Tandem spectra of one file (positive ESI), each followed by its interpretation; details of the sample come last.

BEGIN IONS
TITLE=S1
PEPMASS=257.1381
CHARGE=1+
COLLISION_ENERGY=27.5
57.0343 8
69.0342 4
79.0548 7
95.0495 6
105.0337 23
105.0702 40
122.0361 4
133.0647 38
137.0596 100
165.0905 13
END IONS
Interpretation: Likely formula C13H20O5 ([M+H]+, ion C13H21O5+). Confidence 0.98.
Chance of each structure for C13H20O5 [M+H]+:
  2-[4-(3-Hydroxypropyl)-2-methoxyphenoxy]-1,3-propanediol, COc1cc(CCCO)ccc1OC(CO)CO, p=50%
  none of these, p=50%
Peak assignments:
  165.0905 C10H13O2+ loss of C3H8O3
  137.0596 C8H9O2+
  133.0647 C9H9O+
  105.0702 C8H9+
  105.0337 C7H5O+
  95.0495 C6H7O+
  79.0548 C6H7+
  69.0342 C4H5O+
  57.0343 C3H5O+

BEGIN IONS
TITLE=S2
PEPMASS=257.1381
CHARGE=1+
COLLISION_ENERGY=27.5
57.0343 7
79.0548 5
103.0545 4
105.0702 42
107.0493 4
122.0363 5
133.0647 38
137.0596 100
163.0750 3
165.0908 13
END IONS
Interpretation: Likely formula C13H20O5 ([M+H]+, ion C13H21O5+). Confidence 1.00.
Chance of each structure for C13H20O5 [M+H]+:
  2-[4-(3-Hydroxypropyl)-2-methoxyphenoxy]-1,3-propanediol, COc1cc(CCCO)ccc1OC(CO)CO, p=50%
  none of these, p=50%
Peak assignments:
  165.0908 C10H13O2+ loss of C3H8O3
  137.0596 C8H9O2+
  133.0647 C9H9O+
  105.0702 C8H9+
  103.0545 C8H7+
  79.0548 C6H7+
  57.0343 C3H5O+

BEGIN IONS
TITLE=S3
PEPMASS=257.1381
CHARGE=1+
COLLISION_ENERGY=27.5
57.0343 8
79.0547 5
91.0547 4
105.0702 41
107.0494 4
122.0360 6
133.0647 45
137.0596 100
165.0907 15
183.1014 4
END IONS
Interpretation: Likely formula C13H20O5 ([M+H]+, ion C13H21O5+). Confidence 1.00.
Chance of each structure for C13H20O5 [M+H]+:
  2-[4-(3-Hydroxypropyl)-2-methoxyphenoxy]-1,3-propanediol, COc1cc(CCCO)ccc1OC(CO)CO, p=50%
  none of these, p=50%
Peak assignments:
  183.1014 C10H15O3+ loss of C3H6O2
  165.0907 C10H13O2+ loss of C3H8O3
  137.0596 C8H9O2+
  133.0647 C9H9O+
  107.0494 C7H7O+
  105.0702 C8H9+
  79.0547 C6H7+
  57.0343 C3H5O+

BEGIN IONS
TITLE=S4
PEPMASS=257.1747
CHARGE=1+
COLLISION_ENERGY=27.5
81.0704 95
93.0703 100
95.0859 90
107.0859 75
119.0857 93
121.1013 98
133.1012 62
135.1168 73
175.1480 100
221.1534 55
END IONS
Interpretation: Likely formula C14H24O4 ([M+H]+, ion C14H25O4+). Likely class: Fatty Acyls. Confidence 0.83.
Peak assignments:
  221.1534 C14H21O2+ loss of 2 H2O
  175.1480 C13H19+ loss of CH6O4
  135.1168 C10H15+
  133.1012 C10H13+
  121.1013 C9H13+
  119.0857 C9H11+
  107.0859 C8H11+
  95.0859 C7H11+
  93.0703 C7H9+
  81.0704 C6H9+

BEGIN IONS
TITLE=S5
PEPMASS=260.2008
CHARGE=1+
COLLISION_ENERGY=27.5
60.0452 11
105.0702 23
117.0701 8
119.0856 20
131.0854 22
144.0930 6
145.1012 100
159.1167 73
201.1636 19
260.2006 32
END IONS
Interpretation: Composition C17H26NO+; not identified further. Confidence 0.99.
Peak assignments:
  260.2006 C17H26NO+ (precursor)
  201.1636 C15H21+ loss of C2H5NO
  159.1167 C12H15+
  145.1012 C11H13+
  131.0854 C10H11+
  119.0856 C9H11+
  117.0701 C9H9+
  105.0702 C8H9+
  60.0452 C2H6NO+

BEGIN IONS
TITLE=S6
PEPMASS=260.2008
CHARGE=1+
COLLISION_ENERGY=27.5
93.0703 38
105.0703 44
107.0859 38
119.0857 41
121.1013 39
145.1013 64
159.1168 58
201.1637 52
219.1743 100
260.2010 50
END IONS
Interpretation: Composition C17H26NO+; not identified further. Confidence 0.95.
Peak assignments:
  260.2010 C17H26NO+ (precursor)
  219.1743 C15H23O+ loss of C2H3N
  201.1637 C15H21+ loss of C2H5NO
  159.1168 C12H15+
  145.1013 C11H13+
  121.1013 C9H13+
  119.0857 C9H11+
  107.0859 C8H11+
  105.0703 C8H9+
  93.0703 C7H9+

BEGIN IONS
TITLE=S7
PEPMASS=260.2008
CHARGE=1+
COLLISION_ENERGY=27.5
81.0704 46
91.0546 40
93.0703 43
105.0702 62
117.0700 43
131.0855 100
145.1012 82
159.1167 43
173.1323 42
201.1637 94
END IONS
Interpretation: Composition C17H26NO+; not identified further. Confidence 0.95.
Peak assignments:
  201.1637 C15H21+ loss of C2H5NO
  173.1323 C13H17+ loss of C4H9NO
  159.1167 C12H15+
  145.1012 C11H13+
  131.0855 C10H11+
  117.0700 C9H9+
  105.0702 C8H9+
  93.0703 C7H9+
  91.0546 C7H7+
  81.0704 C6H9+

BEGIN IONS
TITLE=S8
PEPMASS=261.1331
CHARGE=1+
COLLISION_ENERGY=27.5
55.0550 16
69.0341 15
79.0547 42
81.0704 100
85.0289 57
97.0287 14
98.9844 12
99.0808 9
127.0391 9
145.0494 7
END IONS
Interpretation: Composition C12H21O6+; not identified further. Confidence 1.00.
Peak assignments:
  145.0494 C6H9O4+
  127.0391 C6H7O3+
  99.0808 C6H11O+
  97.0287 C5H5O2+
  85.0289 C4H5O2+
  81.0704 C6H9+
  79.0547 C6H7+
  69.0341 C4H5O+
  55.0550 C4H7+

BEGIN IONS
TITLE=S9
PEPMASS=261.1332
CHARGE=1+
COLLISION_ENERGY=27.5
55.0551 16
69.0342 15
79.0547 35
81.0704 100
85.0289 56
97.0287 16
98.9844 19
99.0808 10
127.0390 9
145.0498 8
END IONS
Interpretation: Composition C12H21O6+; not identified further. Confidence 1.00.
Peak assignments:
  145.0498 C6H9O4+
  127.0390 C6H7O3+
  99.0808 C6H11O+
  97.0287 C5H5O2+
  85.0289 C4H5O2+
  81.0704 C6H9+
  79.0547 C6H7+
  69.0342 C4H5O+
  55.0551 C4H7+

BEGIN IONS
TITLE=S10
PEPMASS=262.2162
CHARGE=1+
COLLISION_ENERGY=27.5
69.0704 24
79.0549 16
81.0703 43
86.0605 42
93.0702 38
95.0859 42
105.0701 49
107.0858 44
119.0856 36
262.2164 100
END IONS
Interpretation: Composition C17H28NO+; not identified further. Confidence 0.92.
Peak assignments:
  262.2164 C17H28NO+ (precursor)
  119.0856 C9H11+
  107.0858 C8H11+
  105.0701 C8H9+
  95.0859 C7H11+
  93.0702 C7H9+
  86.0605 C4H8NO+
  81.0703 C6H9+
  79.0549 C6H7+
  69.0704 C5H9+

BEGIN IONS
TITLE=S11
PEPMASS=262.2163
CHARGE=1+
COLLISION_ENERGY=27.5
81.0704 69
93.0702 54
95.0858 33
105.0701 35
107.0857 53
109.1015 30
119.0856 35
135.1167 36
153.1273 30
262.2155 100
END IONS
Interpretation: Composition C17H28NO+; not identified further. Confidence 0.92.
Peak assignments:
  262.2155 C17H28NO+ (precursor)
  153.1273 C10H17O+
  135.1167 C10H15+
  119.0856 C9H11+
  109.1015 C8H13+
  107.0857 C8H11+
  105.0701 C8H9+
  95.0858 C7H11+
  93.0702 C7H9+
  81.0704 C6H9+

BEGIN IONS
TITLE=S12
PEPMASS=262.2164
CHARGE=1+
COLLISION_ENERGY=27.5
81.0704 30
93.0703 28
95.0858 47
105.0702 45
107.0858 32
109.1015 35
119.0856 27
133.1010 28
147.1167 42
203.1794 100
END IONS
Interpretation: Composition C17H28NO+; not identified further. Confidence 0.95.
Peak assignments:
  203.1794 C15H23+ loss of C2H5NO
  147.1167 C11H15+
  133.1010 C10H13+
  119.0856 C9H11+
  109.1015 C8H13+
  107.0858 C8H11+
  105.0702 C8H9+
  95.0858 C7H11+
  93.0703 C7H9+
  81.0704 C6H9+

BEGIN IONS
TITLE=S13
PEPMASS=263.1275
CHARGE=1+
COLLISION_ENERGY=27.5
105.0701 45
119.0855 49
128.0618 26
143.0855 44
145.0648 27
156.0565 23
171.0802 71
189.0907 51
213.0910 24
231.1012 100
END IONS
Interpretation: Likely formula C15H18O4 ([M+H]+, ion C15H19O4+). Confidence 0.93.
Peak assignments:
  231.1012 C14H15O3+ loss of CH4O
  213.0910 C14H13O2+ loss of CH6O2
  189.0907 C12H13O2+ loss of C3H6O2
  171.0802 C12H11O+ loss of C3H8O3
  156.0565 C11H8O+•
  145.0648 C10H9O+
  143.0855 C11H11+
  128.0618 C10H8+•
  119.0855 C9H11+
  105.0701 C8H9+

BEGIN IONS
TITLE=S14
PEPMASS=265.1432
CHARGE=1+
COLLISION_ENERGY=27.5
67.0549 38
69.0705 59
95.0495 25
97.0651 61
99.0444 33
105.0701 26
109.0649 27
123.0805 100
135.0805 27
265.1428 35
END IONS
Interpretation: Composition C15H21O4+; not identified further. Confidence 1.00.
Peak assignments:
  265.1428 C15H21O4+ (precursor)
  135.0805 C9H11O+
  123.0805 C8H11O+
  109.0649 C7H9O+
  105.0701 C8H9+
  99.0444 C5H7O2+
  97.0651 C6H9O+
  95.0495 C6H7O+
  69.0705 C5H9+
  67.0549 C5H7+

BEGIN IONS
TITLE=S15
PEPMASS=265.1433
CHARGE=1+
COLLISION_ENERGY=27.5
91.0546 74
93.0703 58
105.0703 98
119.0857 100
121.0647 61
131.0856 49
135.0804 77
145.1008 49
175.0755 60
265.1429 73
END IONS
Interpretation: Composition C15H21O4+; not identified further. Confidence 1.00.
Peak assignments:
  265.1429 C15H21O4+ (precursor)
  175.0755 C11H11O2+ loss of C4H10O2
  145.1008 C11H13+
  135.0804 C9H11O+
  131.0856 C10H11+
  121.0647 C8H9O+
  119.0857 C9H11+
  105.0703 C8H9+
  93.0703 C7H9+
  91.0546 C7H7+

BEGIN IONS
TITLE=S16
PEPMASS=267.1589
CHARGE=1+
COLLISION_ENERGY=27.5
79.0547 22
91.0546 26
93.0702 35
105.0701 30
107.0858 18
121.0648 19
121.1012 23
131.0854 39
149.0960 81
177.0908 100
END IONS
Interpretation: Composition C15H23O4+; not identified further. Confidence 1.00.
Peak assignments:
  177.0908 C11H13O2+ loss of C4H10O2
  149.0960 C10H13O+
  131.0854 C10H11+
  121.1012 C9H13+
  121.0648 C8H9O+
  107.0858 C8H11+
  105.0701 C8H9+
  93.0702 C7H9+
  91.0546 C7H7+
  79.0547 C6H7+

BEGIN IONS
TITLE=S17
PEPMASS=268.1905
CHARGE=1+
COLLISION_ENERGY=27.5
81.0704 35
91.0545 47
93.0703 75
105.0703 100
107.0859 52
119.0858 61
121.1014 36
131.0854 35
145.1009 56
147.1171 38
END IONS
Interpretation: Likely formula C15H22O3 ([M+NH4]+, ion C15H26NO3+). Confidence 0.98.
Peak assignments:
  147.1171 C11H15+
  145.1009 C11H13+
  131.0854 C10H11+
  121.1014 C9H13+
  119.0858 C9H11+
  107.0859 C8H11+
  105.0703 C8H9+
  93.0703 C7H9+
  91.0545 C7H7+
  81.0704 C6H9+

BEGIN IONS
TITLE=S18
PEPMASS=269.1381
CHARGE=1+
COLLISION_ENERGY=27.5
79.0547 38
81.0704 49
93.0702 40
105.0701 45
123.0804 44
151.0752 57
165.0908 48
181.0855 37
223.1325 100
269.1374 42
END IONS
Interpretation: Composition C14H21O5+; not identified further. Confidence 0.99.
Peak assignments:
  269.1374 C14H21O5+ (precursor)
  223.1325 C13H19O3+ loss of CH2O2
  181.0855 C10H13O3+ loss of C4H8O2
  165.0908 C10H13O2+
  151.0752 C9H11O2+
  123.0804 C8H11O+
  105.0701 C8H9+
  93.0702 C7H9+
  81.0704 C6H9+
  79.0547 C6H7+

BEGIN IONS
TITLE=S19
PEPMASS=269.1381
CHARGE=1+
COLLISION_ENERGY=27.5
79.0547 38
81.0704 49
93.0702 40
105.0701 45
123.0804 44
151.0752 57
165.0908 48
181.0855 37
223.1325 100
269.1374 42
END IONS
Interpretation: Composition C14H21O5+; not identified further. Confidence 0.99.
Peak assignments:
  269.1374 C14H21O5+ (precursor)
  223.1325 C13H19O3+ loss of CH2O2
  181.0855 C10H13O3+ loss of C4H8O2
  165.0908 C10H13O2+
  151.0752 C9H11O2+
  123.0804 C8H11O+
  105.0701 C8H9+
  93.0702 C7H9+
  81.0704 C6H9+
  79.0547 C6H7+

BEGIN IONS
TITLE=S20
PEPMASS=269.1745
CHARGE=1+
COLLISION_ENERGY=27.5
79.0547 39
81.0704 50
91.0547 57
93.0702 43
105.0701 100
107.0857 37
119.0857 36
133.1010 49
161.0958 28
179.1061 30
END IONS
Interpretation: Composition C15H25O4+; not identified further. Confidence 1.00.
Peak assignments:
  179.1061 C11H15O2+ loss of C4H10O2
  133.1010 C10H13+
  119.0857 C9H11+
  107.0857 C8H11+
  105.0701 C8H9+
  93.0702 C7H9+
  91.0547 C7H7+
  81.0704 C6H9+
  79.0547 C6H7+

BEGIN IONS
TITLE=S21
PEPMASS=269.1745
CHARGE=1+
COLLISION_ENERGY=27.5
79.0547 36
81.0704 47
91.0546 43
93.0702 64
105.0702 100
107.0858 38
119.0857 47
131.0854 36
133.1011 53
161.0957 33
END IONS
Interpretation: Likely formula C15H24O4 ([M+H]+, ion C15H25O4+). Confidence 0.84.
Peak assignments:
  133.1011 C10H13+
  131.0854 C10H11+
  119.0857 C9H11+
  107.0858 C8H11+
  105.0702 C8H9+
  93.0702 C7H9+
  91.0546 C7H7+
  81.0704 C6H9+
  79.0547 C6H7+

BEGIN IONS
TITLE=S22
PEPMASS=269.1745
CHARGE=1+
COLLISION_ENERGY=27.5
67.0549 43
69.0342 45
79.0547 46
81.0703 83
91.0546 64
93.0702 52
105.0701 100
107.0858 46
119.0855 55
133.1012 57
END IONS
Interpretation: Composition C15H25O4+; not identified further. Confidence 1.00.
Peak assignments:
  133.1012 C10H13+
  119.0855 C9H11+
  107.0858 C8H11+
  105.0701 C8H9+
  93.0702 C7H9+
  91.0546 C7H7+
  81.0703 C6H9+
  79.0547 C6H7+
  69.0342 C4H5O+
  67.0549 C5H7+

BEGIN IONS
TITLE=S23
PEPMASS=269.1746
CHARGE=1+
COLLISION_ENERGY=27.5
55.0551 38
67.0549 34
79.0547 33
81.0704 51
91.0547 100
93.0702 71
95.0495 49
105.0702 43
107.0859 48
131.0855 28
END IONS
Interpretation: Composition C15H25O4+; not identified further. Confidence 1.00.
Peak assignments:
  131.0855 C10H11+
  107.0859 C8H11+
  105.0702 C8H9+
  95.0495 C6H7O+
  93.0702 C7H9+
  91.0547 C7H7+
  81.0704 C6H9+
  79.0547 C6H7+
  67.0549 C5H7+
  55.0551 C4H7+

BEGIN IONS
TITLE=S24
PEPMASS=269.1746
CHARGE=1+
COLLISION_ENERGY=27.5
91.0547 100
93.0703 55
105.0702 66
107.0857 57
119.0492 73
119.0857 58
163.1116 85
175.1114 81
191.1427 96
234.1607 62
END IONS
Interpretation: Likely formula C15H24O4 ([M+H]+, ion C15H25O4+). Confidence 0.91.
Chance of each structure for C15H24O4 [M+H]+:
  CC(C)C12C=C3C(C)(OO)CCC3(OO1)C(C)CC2, p=8%
  CC1CCC2C(C)COC3OC4(C)CCC1C32OO4, p=3%
  none of these, p=89%
Peak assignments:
  191.1427 C13H19O+ loss of C2H6O3
  175.1114 C12H15O+ loss of C3H10O3
  163.1116 C11H15O+
  119.0857 C9H11+
  119.0492 C8H7O+
  107.0857 C8H11+
  105.0702 C8H9+
  93.0703 C7H9+
  91.0547 C7H7+

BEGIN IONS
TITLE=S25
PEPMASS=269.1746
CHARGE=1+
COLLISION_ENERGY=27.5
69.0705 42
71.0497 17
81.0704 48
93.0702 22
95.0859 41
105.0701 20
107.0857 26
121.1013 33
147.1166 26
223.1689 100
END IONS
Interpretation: Composition C15H25O4+; not identified further. Confidence 0.99.
Peak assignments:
  223.1689 C14H23O2+ loss of CH2O2
  147.1166 C11H15+
  121.1013 C9H13+
  107.0857 C8H11+
  105.0701 C8H9+
  95.0859 C7H11+
  93.0702 C7H9+
  81.0704 C6H9+
  71.0497 C4H7O+
  69.0705 C5H9+

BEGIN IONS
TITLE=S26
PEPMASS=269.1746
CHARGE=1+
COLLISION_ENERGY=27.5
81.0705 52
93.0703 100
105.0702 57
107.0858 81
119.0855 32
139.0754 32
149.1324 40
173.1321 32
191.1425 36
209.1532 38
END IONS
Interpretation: Composition C15H25O4+; not identified further. Confidence 1.00.
Peak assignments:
  209.1532 C13H21O2+ loss of C2H4O2
  191.1425 C13H19O+ loss of C2H6O3
  173.1321 C13H17+ loss of C2H8O4
  149.1324 C11H17+
  139.0754 C8H11O2+
  119.0855 C9H11+
  107.0858 C8H11+
  105.0702 C8H9+
  93.0703 C7H9+
  81.0705 C6H9+

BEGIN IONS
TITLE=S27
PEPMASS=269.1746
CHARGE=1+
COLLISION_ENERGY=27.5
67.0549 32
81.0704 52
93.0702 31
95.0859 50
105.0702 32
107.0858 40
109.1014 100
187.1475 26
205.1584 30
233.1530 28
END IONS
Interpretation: Composition C15H25O4+; not identified further. Confidence 1.00.
Chance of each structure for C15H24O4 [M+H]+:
  CC1CCC2C(C)COC3OC4(C)CCC1C32OO4, p=6%
  Deoxydihydro-artemisinin, CC1CCC2C(C)C(O)OC3OC4(C)CCC1C32O4, p=6%
  none of these, p=88%
Peak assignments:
  205.1584 C14H21O+ loss of CH2O2 + H2O
  187.1475 C14H19+ loss of CH6O4
  109.1014 C8H13+
  107.0858 C8H11+
  105.0702 C8H9+
  95.0859 C7H11+
  93.0702 C7H9+
  81.0704 C6H9+
  67.0549 C5H7+

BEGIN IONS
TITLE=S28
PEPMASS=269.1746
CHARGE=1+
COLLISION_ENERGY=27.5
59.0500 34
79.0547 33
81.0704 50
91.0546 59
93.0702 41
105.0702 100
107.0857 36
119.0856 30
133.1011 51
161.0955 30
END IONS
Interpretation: Composition C15H25O4+; not identified further. Confidence 1.00.
Peak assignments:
  133.1011 C10H13+
  119.0856 C9H11+
  107.0857 C8H11+
  105.0702 C8H9+
  93.0702 C7H9+
  91.0546 C7H7+
  81.0704 C6H9+
  79.0547 C6H7+
  59.0500 C3H7O+

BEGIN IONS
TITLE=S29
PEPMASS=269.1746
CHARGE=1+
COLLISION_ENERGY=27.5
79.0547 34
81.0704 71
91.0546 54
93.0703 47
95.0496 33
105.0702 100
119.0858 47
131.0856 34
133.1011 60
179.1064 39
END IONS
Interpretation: Composition C15H25O4+; not identified further. Confidence 1.00.
Peak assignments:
  179.1064 C11H15O2+ loss of C4H10O2
  133.1011 C10H13+
  131.0856 C10H11+
  119.0858 C9H11+
  105.0702 C8H9+
  95.0496 C6H7O+
  93.0703 C7H9+
  91.0546 C7H7+
  81.0704 C6H9+
  79.0547 C6H7+

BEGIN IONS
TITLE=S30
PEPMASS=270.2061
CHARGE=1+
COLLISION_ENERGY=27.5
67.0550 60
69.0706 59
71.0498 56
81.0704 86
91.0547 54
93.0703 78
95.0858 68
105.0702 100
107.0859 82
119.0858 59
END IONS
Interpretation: Likely formula C15H24O3 ([M+NH4]+, ion C15H28NO3+). Confidence 0.97.
Peak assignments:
  119.0858 C9H11+
  107.0859 C8H11+
  105.0702 C8H9+
  95.0858 C7H11+
  93.0703 C7H9+
  91.0547 C7H7+
  81.0704 C6H9+
  71.0498 C4H7O+
  69.0706 C5H9+
  67.0550 C5H7+

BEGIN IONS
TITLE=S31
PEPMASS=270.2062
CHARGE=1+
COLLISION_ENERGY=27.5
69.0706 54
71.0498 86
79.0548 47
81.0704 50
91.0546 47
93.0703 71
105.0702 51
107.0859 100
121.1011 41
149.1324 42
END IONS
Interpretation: Likely formula C15H24O3 ([M+NH4]+, ion C15H28NO3+). Confidence 0.97.
Peak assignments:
  149.1324 C11H17+
  121.1011 C9H13+
  107.0859 C8H11+
  105.0702 C8H9+
  93.0703 C7H9+
  91.0546 C7H7+
  81.0704 C6H9+
  79.0548 C6H7+
  71.0498 C4H7O+
  69.0706 C5H9+

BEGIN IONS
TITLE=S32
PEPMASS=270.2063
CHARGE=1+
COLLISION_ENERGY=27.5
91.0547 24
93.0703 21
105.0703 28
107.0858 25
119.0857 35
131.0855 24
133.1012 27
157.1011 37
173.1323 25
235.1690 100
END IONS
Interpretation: Composition C15H28NO3+; not identified further. Confidence 1.00.
Peak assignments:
  235.1690 C15H23O2+ loss of H2O + NH3
  173.1323 C13H17+ loss of C2H11NO3
  157.1011 C12H13+
  133.1012 C10H13+
  131.0855 C10H11+
  119.0857 C9H11+
  107.0858 C8H11+
  105.0703 C8H9+
  93.0703 C7H9+
  91.0547 C7H7+

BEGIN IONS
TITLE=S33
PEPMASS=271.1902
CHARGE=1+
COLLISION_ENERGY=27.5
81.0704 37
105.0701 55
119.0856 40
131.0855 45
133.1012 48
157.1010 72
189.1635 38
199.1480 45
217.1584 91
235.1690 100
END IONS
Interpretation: Likely formula C15H26O4 ([M+H]+, ion C15H27O4+). Confidence 0.80.
Peak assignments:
  235.1690 C15H23O2+ loss of 2 H2O
  217.1584 C15H21O+ loss of 3 H2O
  199.1480 C15H19+ loss of H8O4
  189.1635 C14H21+ loss of CH6O4
  157.1010 C12H13+
  133.1012 C10H13+
  131.0855 C10H11+
  119.0856 C9H11+
  105.0701 C8H9+
  81.0704 C6H9+

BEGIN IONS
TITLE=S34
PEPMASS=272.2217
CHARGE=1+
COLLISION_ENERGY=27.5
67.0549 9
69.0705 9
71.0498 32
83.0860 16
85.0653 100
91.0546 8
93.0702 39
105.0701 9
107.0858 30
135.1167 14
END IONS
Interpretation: Likely formula C15H26O3 ([M+NH4]+, ion C15H30NO3+). Confidence 0.98.
Peak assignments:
  135.1167 C10H15+
  107.0858 C8H11+
  105.0701 C8H9+
  93.0702 C7H9+
  91.0546 C7H7+
  85.0653 C5H9O+
  83.0860 C6H11+
  71.0498 C4H7O+
  69.0705 C5H9+
  67.0549 C5H7+

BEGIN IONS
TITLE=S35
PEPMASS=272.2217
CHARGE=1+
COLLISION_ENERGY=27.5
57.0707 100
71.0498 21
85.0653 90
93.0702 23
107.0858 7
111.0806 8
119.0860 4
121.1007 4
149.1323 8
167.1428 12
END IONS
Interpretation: Likely formula C15H26O3 ([M+NH4]+, ion C15H30NO3+). Confidence 0.98.
Peak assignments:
  167.1428 C11H19O+
  149.1323 C11H17+
  121.1007 C9H13+
  111.0806 C7H11O+
  107.0858 C8H11+
  93.0702 C7H9+
  85.0653 C5H9O+
  71.0498 C4H7O+
  57.0707 C4H9+

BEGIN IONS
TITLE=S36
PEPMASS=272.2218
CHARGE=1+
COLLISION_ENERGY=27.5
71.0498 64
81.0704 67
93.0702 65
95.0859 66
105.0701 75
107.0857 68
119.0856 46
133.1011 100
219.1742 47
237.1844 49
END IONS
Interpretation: Likely formula C15H26O3 ([M+NH4]+, ion C15H30NO3+). Confidence 0.93.
Peak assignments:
  237.1844 C15H25O2+ loss of H2O + NH3
  219.1742 C15H23O+ loss of 2 H2O + NH3
  133.1011 C10H13+
  119.0856 C9H11+
  107.0857 C8H11+
  105.0701 C8H9+
  95.0859 C7H11+
  93.0702 C7H9+
  81.0704 C6H9+
  71.0498 C4H7O+

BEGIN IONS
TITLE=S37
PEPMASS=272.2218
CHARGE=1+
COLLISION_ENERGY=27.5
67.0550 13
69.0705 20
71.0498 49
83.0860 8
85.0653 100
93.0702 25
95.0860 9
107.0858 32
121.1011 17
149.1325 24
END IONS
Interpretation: Likely formula C15H26O3 ([M+NH4]+, ion C15H30NO3+). Confidence 0.98.
Peak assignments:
  149.1325 C11H17+
  121.1011 C9H13+
  107.0858 C8H11+
  95.0860 C7H11+
  93.0702 C7H9+
  85.0653 C5H9O+
  83.0860 C6H11+
  71.0498 C4H7O+
  69.0705 C5H9+
  67.0550 C5H7+

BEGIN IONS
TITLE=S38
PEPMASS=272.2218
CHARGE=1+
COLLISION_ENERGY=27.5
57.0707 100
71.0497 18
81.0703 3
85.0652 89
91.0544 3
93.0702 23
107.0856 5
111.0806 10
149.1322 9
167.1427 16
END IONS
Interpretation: Likely formula C15H26O3 ([M+NH4]+, ion C15H30NO3+). Confidence 0.97.
Peak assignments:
  167.1427 C11H19O+
  149.1322 C11H17+
  111.0806 C7H11O+
  107.0856 C8H11+
  93.0702 C7H9+
  85.0652 C5H9O+
  71.0497 C4H7O+
  57.0707 C4H9+

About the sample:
Organism listed for the study: Illicium henryi
MS platform: Q Exactive
Data set: Reference metabolome of Illicium henryi, several tissues, redundant spectra removed
